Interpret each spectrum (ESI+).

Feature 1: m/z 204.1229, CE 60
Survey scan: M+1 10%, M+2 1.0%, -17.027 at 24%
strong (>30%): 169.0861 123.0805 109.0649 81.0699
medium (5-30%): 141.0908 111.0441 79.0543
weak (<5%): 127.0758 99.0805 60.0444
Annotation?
Ion formula C9H18NO4+; adduct and structure open. Class: Lactones. Retention 188 s.
Assigned peaks: 169.0861 = C9H13O3+ (H2O + NH3 lost) | 141.0908 = C8H13O2+ (CH5NO2 lost) | 127.0758 = C7H11O2+ (C2H7NO2 lost) | 123.0805 = C8H11O+ (CH7NO3 lost) | 111.0441 = C6H7O2+ (C3H11NO2 lost) | 109.0649 = C7H9O+ (C2H9NO3 lost) | 81.0699 = C6H9+ (C3H9NO4 lost) | 79.0543 = C6H7+ (C3H11NO4 lost)

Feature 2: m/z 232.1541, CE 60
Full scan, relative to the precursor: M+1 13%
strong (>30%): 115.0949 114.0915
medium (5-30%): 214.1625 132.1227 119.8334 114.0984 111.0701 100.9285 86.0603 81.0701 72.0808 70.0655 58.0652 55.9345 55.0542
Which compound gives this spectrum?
Ion formula C11H22NO4+; adduct and structure open. Retention 188 s.
Assigned peaks: 114.0915 = C6H12NO+ (C5H10O3 lost) | 86.0603 = C4H8NO+ (C7H14O3 lost) | 81.0701 = C6H9+ (C5H13NO4 lost) | 72.0808 = C4H10N+ (C7H12O4 lost) | 70.0655 = C4H8N+ (C7H14O4 lost) | 58.0652 = C3H8N+ (C8H14O4 lost) | 55.0542 = C4H7+ (C7H15NO4 lost)

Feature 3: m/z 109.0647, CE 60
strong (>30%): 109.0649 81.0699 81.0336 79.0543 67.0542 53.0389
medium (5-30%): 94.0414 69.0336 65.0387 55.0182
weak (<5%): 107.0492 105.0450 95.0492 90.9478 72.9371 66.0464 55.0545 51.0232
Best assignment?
C7H9O+; most likely C7H8O as [M+H]+. No structure assigned. Retention 189 s.
Chance of each structure for C7H8O [M+H]+: 2-Allylfuran, C=CCc1ccco1 6% | 3-prop-2-enylfuran, C=CCc1ccoc1 4% | none of these 90%
Assigned peaks: 109.0649 = C7H9O+ (precursor) | 95.0492 = C6H7O+ (CH2 lost) | 81.0699 = C6H9+ (CO lost) | 81.0336 = C5H5O+ (C2H4 lost) | 79.0543 = C6H7+ (CH2O lost) | 69.0336 = C4H5O+ (C3H4 lost) | 67.0542 = C5H7+ (C2H2O lost) | 65.0387 = C5H5+ (C2H4O lost) | 55.0182 = C3H3O+ (C4H6 lost) | 53.0389 = C4H5+ (C3H4O lost)

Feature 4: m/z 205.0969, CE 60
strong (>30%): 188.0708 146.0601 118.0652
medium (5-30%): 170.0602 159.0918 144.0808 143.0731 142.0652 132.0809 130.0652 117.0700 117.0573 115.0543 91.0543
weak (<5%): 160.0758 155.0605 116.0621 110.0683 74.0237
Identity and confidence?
[M+H]+, C11H12N2O2, NC(Cc1c[nH]c2ccccc12)C(=O)O, Tryptophan [level 2]. Class: Organoheterocyclic compounds / Indoles and derivatives. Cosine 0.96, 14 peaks. Retention 190 s.
Assigned peaks: 188.0708 = C11H10NO2+ (NH3 lost) | 170.0602 = C11H8NO+ (H2O + NH3 lost) | 159.0918 = C10H11N2+ tryptophan immonium | 146.0601 = C9H8NO+ (C2H5NO lost) | 144.0808 = C10H10N+ (CH3NO2 lost) | 143.0731 = C10H9N+• | 142.0652 = C10H8N+ (CH5NO2 lost) | 132.0809 = C9H10N+ from *Cc1c[nH]c2ccccc12 | 130.0652 = C9H8N+ indolylmethyl (quinolinium) | 118.0652 = C8H8N+ from *c1c[nH]c2ccccc12 | 117.0573 = C8H7N+• | 115.0543 = C9H7+ (C2H6N2O2 lost) | 91.0543 = C7H7+ (C4H6N2O2 lost)

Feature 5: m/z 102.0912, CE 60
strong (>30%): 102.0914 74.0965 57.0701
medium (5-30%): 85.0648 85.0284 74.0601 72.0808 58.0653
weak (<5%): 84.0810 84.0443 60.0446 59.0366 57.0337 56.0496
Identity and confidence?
Ion formula C5H12NO+; adduct and structure open. Class: Fatty Acyls. Retention 191 s.
Assigned peaks: 102.0914 = C5H12NO+ (precursor) | 85.0648 = C5H9O+ (NH3 lost) | 84.0810 = C5H10N+ (H2O lost) | 74.0965 = C4H12N+ (CO lost) | 74.0601 = C3H8NO+ (C2H4 lost) | 72.0808 = C4H10N+ (CH2O lost) | 60.0446 = C2H6NO+ (C3H6 lost) | 58.0653 = C3H8N+ (C2H4O lost) | 57.0701 = C4H9+ (CH3NO lost) | 57.0337 = C3H5O+ (C2H7N lost)

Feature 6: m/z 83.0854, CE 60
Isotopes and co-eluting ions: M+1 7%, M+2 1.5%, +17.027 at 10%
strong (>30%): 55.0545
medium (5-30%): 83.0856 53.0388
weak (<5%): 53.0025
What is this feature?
Ion formula C6H11+; adduct and structure open. Retention 195 s.
Assigned peaks: 83.0856 = C6H11+ (precursor) | 55.0545 = C4H7+ (C2H4 lost) | 53.0388 = C4H5+ (C2H6 lost)

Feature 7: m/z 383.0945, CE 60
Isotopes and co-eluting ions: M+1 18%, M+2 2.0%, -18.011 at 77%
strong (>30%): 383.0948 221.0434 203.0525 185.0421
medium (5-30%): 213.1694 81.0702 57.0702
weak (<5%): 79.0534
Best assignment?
C15H20NaO10+; most likely C15H20O10 as [M+Na]+. No structure assigned. Retention 196 s.
Chance of each structure for C15H20O10 [M+Na]+: O=C(O)C(Cc1ccc(O)c(O)c1)OC1OC(CO)C(O)C(O)C1O 12% | none of these 88%
Assigned peaks: 383.0948 = C15H20NaO10+ (precursor) | 203.0525 = C6H12NaO6+ (C9H8O4 lost) | 185.0421 = C6H10NaO5+ (C9H10O5 lost) | 81.0702 = C6H9+ | 79.0534 = C6H7+ | 57.0702 = C4H9+

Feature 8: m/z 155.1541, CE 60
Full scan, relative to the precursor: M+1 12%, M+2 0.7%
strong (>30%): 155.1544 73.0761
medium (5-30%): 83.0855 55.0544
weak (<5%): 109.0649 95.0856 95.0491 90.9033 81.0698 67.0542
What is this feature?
Ion formula C9H19N2+; adduct and structure open. Class: Organonitrogen compounds. Retention 198 s.
Assigned peaks: 155.1544 = C9H19N2+ (precursor) | 83.0855 = C6H11+ (C3H8N2 lost) | 73.0761 = C3H9N2+ (C6H10 lost) | 67.0542 = C5H7+ (C4H12N2 lost) | 55.0544 = C4H7+ (C5H12N2 lost)

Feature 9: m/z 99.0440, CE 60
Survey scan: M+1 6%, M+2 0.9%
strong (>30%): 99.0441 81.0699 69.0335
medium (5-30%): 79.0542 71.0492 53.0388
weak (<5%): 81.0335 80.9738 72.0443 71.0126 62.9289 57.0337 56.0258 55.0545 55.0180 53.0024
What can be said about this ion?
Ion formula C5H7O2+; adduct and structure open. Retention 198 s.
Assigned peaks: 99.0441 = C5H7O2+ (precursor) | 81.0335 = C5H5O+ (H2O lost) | 71.0492 = C4H7O+ (CO lost) | 71.0126 = C3H3O2+ (C2H4 lost) | 69.0335 = C4H5O+ (CH2O lost) | 57.0337 = C3H5O+ (C2H2O lost) | 55.0545 = C4H7+ (CO2 lost) | 55.0180 = C3H3O+ (C2H4O lost) | 53.0388 = C4H5+ (CH2O2 lost) | 53.0024 = C3HO+ (C2H6O lost)

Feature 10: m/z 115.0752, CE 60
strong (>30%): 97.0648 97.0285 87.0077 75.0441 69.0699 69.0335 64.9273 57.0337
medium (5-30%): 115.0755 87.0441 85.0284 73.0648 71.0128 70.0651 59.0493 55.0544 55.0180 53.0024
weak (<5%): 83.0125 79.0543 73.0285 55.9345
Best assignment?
Ion formula C6H11O2+; adduct and structure open. Retention 200 s.
Assigned peaks: 115.0755 = C6H11O2+ (precursor) | 97.0648 = C6H9O+ (H2O lost) | 87.0441 = C4H7O2+ (C2H4 lost) | 85.0284 = C4H5O2+ (C2H6 lost) | 75.0441 = C3H7O2+ (C3H4 lost) | 73.0648 = C4H9O+ (C2H2O lost) | 73.0285 = C3H5O2+ (C3H6 lost) | 71.0128 = C3H3O2+ (C3H8 lost) | 69.0699 = C5H9+ (CH2O2 lost) | 69.0335 = C4H5O+ (C2H6O lost) | 59.0493 = C3H7O+ (C3H4O lost) | 57.0337 = C3H5O+ (C3H6O lost) | 55.0544 = C4H7+ (C2H4O2 lost) | 55.0180 = C3H3O+ (C3H8O lost) | 53.0024 = C3HO+ (C3H10O lost)

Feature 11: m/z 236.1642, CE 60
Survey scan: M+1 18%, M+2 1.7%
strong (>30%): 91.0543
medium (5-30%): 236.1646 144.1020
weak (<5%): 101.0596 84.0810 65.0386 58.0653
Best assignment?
C14H22NO2+; most likely C14H22NO2 as [M]+. No structure assigned. Retention 200 s.
Chance of each structure for C14H22NO2 [M]+: C[N+](C)(CCCCC(=O)O)Cc1ccccc1 (in silico) 17% | none of these 83%
Assigned peaks: 236.1646 = C14H22NO2+ (precursor) | 144.1020 = C7H14NO2+ (C7H8 lost) | 91.0543 = C7H7+ (C7H15NO2 lost) | 65.0386 = C5H5+ (C9H17NO2 lost)

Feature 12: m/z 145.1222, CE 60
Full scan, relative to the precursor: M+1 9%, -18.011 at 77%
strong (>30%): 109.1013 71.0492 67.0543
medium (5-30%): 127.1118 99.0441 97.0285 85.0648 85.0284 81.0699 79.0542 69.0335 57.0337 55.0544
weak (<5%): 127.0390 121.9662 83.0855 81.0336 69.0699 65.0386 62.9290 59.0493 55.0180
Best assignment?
C8H17O2+; most likely C8H16O2 as [M+H]+. No structure assigned. Retention 201 s.
Assigned peaks: 127.1118 = C8H15O+ (H2O lost) | 109.1013 = C8H13+ (2 H2O lost) | 85.0648 = C5H9O+ (C3H8O lost) | 83.0855 = C6H11+ (C2H6O2 lost) | 81.0699 = C6H9+ (C2H8O2 lost) | 79.0542 = C6H7+ (C2H10O2 lost) | 71.0492 = C4H7O+ (C4H10O lost) | 69.0335 = C4H5O+ (C4H12O lost) | 67.0543 = C5H7+ (C3H10O2 lost) | 65.0386 = C5H5+ (C3H12O2 lost) | 59.0493 = C3H7O+ (C5H10O lost) | 57.0337 = C3H5O+ (C5H12O lost) | 55.0544 = C4H7+ (C4H10O2 lost) | 55.0180 = C3H3O+ (C5H14O lost)

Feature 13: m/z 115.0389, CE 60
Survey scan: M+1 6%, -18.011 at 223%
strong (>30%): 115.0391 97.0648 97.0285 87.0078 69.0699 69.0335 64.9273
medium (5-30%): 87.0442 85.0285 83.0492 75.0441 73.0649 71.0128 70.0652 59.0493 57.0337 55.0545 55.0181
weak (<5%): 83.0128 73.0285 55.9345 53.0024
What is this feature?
C5H7O3+; most likely C5H6O3 as [M+H]+. No structure assigned. Retention 202 s.
Chance of each structure for C5H6O3 [M+H]+: CC1=C(O)C(=O)CO1 20% | 3,4-dihydrodioxepin-5-one, O=C1C=COOCC1 10% | 2H-pyran-4,5-diol, OC1=CCOC=C1O 5% | 2,7-dioxabicyclo[4.1.0]heptan-5-one, O=C1CCOC2OC12 5% | none of these 60%
Assigned peaks: 115.0391 = C5H7O3+ (precursor) | 97.0285 = C5H5O2+ (H2O lost) | 87.0442 = C4H7O2+ (CO lost) | 87.0078 = C3H3O3+ (C2H4 lost) | 85.0285 = C4H5O2+ (CH2O lost) | 83.0128 = C4H3O2+ (CH4O lost) | 73.0285 = C3H5O2+ (C2H2O lost) | 71.0128 = C3H3O2+ (C2H4O lost) | 69.0335 = C4H5O+ (CH2O2 lost) | 59.0493 = C3H7O+ (C2O2 lost) | 57.0337 = C3H5O+ (C2H2O2 lost) | 55.0181 = C3H3O+ (C2H4O2 lost)

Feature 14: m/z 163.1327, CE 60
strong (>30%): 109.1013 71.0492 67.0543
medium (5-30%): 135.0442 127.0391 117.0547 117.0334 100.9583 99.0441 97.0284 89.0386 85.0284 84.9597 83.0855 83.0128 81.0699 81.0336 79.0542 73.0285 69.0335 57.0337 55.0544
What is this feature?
C8H19O3+; most likely C8H18O3 as [M+H]+. No structure assigned. Retention 207 s.
Assigned peaks: 109.1013 = C8H13+ (3 H2O lost) | 83.0855 = C6H11+ (C2H8O3 lost) | 81.0699 = C6H9+ (C2H10O3 lost) | 79.0542 = C6H7+ (C2H12O3 lost) | 73.0285 = C3H5O2+ (C5H14O lost) | 71.0492 = C4H7O+ (C4H12O2 lost) | 69.0335 = C4H5O+ (C4H14O2 lost) | 67.0543 = C5H7+ (C3H12O3 lost) | 57.0337 = C3H5O+ (C5H14O2 lost) | 55.0544 = C4H7+ (C4H12O3 lost)

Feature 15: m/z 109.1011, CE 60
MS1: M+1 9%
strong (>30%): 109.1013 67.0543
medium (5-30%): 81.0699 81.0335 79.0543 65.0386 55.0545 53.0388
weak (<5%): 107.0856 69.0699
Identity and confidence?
Ion formula C8H13+; adduct and structure open. Retention 208 s.
Assigned peaks: 109.1013 = C8H13+ (precursor) | 81.0699 = C6H9+ (C2H4 lost) | 79.0543 = C6H7+ (C2H6 lost) | 69.0699 = C5H9+ (C3H4 lost) | 67.0543 = C5H7+ (C3H6 lost) | 65.0386 = C5H5+ (C3H8 lost) | 55.0545 = C4H7+ (C4H6 lost) | 53.0388 = C4H5+ (C4H8 lost)

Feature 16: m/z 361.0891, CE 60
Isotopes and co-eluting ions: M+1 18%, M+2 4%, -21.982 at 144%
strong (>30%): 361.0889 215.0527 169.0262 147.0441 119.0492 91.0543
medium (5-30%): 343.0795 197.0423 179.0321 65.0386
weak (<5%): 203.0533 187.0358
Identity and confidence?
[M+Na]+ of C16H18O8. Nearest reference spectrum 1,3,4-trihydroxy-5-[(E)-3-(4-hydroxyphenyl)prop-2-enoyl]oxycyclohexane-1-carboxylic acid, O=C(C=Cc1ccc(O)cc1)OC1CC(O)(C(=O)O)CC(O)C1O; the fit is partial, so an isomer is as likely. Class: Organooxygen compounds. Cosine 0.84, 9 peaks. Retention 208 s.
Assigned peaks: 361.0889 = C16H18NaO8+ (precursor) | 343.0795 = C16H16NaO7+ (H2O lost) | 215.0527 = C7H12NaO6+ (C9H6O2 lost) | 197.0423 = C7H10NaO5+ (C9H8O3 lost) | 187.0358 = C9H8NaO3+ (C7H10O5 lost) | 179.0321 = C7H8NaO4+ (C9H10O4 lost) | 169.0262 = C9H6NaO2+ (C7H12O6 lost) | 147.0441 = C9H7O2+ | 119.0492 = C8H7O+ | 91.0543 = C7H7+

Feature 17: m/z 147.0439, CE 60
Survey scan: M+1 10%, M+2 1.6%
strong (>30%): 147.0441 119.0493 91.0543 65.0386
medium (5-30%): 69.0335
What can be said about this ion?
Ion formula C9H7O2+; adduct and structure open. Possibly formed in the source. Retention 209 s.
Assigned peaks: 147.0441 = C9H7O2+ (precursor) | 119.0493 = C8H7O+ (CO lost) | 91.0543 = C7H7+ (C2O2 lost) | 65.0386 = C5H5+ (C4H2O2 lost)

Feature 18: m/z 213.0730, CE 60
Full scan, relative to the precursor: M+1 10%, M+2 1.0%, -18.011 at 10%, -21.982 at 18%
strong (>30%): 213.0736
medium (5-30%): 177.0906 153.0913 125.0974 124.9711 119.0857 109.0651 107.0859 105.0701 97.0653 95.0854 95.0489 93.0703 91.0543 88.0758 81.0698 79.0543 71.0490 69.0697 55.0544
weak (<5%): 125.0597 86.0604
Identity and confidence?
Ion formula C8H14NaO5+; adduct and structure open. This ion alone may not settle the call. Retention 211 s.
Assigned peaks: 213.0736 = C8H14NaO5+ (precursor) | 125.0597 = C7H9O2+ (CH5NaO3 lost) | 109.0651 = C7H9O+ (CH5NaO4 lost) | 105.0701 = C8H9+ (H5NaO5 lost) | 97.0653 = C6H9O+ (C2H5NaO4 lost) | 95.0854 = C7H11+ (CH3NaO5 lost) | 95.0489 = C6H7O+ (C2H7NaO4 lost) | 93.0703 = C7H9+ (CH5NaO5 lost) | 91.0543 = C7H7+ (CH7NaO5 lost) | 81.0698 = C6H9+ (C2H5NaO5 lost) | 79.0543 = C6H7+ (C2H7NaO5 lost) | 71.0490 = C4H7O+ (C4H7NaO4 lost) | 69.0697 = C5H9+ (C3H5NaO5 lost) | 55.0544 = C4H7+ (C4H7NaO5 lost)

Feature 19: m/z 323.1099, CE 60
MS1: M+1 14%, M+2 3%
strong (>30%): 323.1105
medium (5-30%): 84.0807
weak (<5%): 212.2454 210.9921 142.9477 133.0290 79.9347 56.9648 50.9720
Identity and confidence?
Not annotated. Retention 211 s.

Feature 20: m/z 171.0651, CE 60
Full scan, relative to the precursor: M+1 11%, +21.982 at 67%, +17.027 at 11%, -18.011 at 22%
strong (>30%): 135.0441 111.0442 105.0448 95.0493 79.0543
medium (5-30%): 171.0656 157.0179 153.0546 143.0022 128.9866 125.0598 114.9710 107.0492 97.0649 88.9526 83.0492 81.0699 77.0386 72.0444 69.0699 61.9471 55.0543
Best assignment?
C8H11O4+; most likely C8H10O4 as [M+H]+. No structure assigned. Retention 214 s.
Assigned peaks: 171.0656 = C8H11O4+ (precursor) | 153.0546 = C8H9O3+ (H2O lost) | 135.0441 = C8H7O2+ (2 H2O lost) | 125.0598 = C7H9O2+ (CH2O2 lost) | 111.0442 = C6H7O2+ (C2H4O2 lost) | 107.0492 = C7H7O+ (CH2O2 + H2O lost) | 97.0649 = C6H9O+ (C2H2O3 lost) | 95.0493 = C6H7O+ (C2H4O3 lost) | 83.0492 = C5H7O+ (C3H4O3 lost) | 81.0699 = C6H9+ (C2H2O4 lost) | 79.0543 = C6H7+ (C2H4O4 lost) | 77.0386 = C6H5+ (C2H6O4 lost) | 69.0699 = C5H9+ (C3H2O4 lost) | 55.0543 = C4H7+ (C4H4O4 lost)

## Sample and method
Instrument: Thermo Q Exactive Orbitrap
Run type: pooled QC
Method: positive mode, data-dependent top5 MS2
This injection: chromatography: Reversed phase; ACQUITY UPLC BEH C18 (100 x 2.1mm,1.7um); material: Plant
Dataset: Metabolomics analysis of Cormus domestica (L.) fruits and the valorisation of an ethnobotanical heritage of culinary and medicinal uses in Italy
